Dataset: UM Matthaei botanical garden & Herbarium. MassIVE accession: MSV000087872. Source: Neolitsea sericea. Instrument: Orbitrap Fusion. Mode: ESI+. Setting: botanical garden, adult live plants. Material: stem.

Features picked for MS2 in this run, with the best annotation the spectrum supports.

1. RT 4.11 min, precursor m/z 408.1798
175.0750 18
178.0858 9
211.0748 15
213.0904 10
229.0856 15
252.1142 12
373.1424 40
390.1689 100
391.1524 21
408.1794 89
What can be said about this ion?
Ion C24H26NO5+, likely [M+H]+ of C24H25NO5; structure open.
Ranked candidates for C24H25NO5 [M+H]+: COc1cc2c(cc1O)C(Cc1ccc(Oc3cc(CO)ccc3O)cc1)NCC2 (in silico) 0.21 | other 0.79

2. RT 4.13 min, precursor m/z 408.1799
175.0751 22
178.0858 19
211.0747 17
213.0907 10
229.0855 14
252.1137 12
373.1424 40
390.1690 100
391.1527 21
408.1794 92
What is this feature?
Ion C24H26NO5+, likely [M+H]+ of C24H25NO5; structure open. Likely class: Isoquinolines and derivatives.
Ranked candidates for C24H25NO5 [M+H]+: COc1cc2c(cc1O)C(Cc1ccc(Oc3cc(CO)ccc3O)cc1)NCC2 (in silico) 0.21 | other 0.79

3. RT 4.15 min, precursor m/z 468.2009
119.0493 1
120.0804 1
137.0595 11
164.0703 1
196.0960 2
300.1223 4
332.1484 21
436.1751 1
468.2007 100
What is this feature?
Tentative composition C26H30NO7+.

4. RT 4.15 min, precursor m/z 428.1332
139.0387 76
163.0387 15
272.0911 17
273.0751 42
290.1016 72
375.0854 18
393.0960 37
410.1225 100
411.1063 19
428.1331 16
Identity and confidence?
Ion C22H22NO8+, likely [M+H]+ of C22H21NO8; structure open.

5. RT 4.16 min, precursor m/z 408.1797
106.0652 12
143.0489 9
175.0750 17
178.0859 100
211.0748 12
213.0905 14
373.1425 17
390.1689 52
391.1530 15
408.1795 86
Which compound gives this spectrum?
Ion C24H26NO5+, likely [M+H]+ of C24H25NO5; structure open.
Ranked candidates for C24H25NO5 [M+H]+: COc1cc2c(cc1O)C(Cc1ccc(Oc3cc(CO)ccc3O)cc1)NCC2 (in silico) 0.21 | other 0.79

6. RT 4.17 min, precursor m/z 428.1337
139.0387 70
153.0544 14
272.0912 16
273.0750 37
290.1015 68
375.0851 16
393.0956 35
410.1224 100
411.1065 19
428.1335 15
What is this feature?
Ion C22H22NO8+, likely [M+H]+ of C22H21NO8; structure open.

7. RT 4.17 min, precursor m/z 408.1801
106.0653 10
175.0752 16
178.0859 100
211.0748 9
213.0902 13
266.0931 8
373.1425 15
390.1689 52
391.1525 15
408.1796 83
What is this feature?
Ion C24H26NO5+, likely [M+H]+ of C24H25NO5; structure open. Likely class: Isoquinolines and derivatives.
Ranked candidates for C24H25NO5 [M+H]+: COc1cc2c(cc1O)C(Cc1ccc(Oc3cc(CO)ccc3O)cc1)NCC2 (in silico) 0.21 | other 0.79

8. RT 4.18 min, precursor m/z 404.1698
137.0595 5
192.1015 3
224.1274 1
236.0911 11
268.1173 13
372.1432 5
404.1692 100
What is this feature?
Ion formula C21H26NO7+; adduct and structure open.

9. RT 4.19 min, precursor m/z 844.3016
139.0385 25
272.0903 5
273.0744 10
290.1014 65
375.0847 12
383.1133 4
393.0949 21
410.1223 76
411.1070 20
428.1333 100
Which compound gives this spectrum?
No annotation.

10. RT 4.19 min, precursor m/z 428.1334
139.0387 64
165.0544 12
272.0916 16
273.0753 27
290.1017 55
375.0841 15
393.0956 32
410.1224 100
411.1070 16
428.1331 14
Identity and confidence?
Ion formula C22H22NO8+; adduct and structure open.

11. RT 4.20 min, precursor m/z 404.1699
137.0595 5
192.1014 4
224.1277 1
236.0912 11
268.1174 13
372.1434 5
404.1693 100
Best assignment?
Ion formula C21H26NO7+; adduct and structure open.

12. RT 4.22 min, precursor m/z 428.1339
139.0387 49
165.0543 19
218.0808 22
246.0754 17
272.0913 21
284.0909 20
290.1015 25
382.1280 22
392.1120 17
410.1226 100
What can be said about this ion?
Ion formula C22H22NO8+; adduct and structure open.
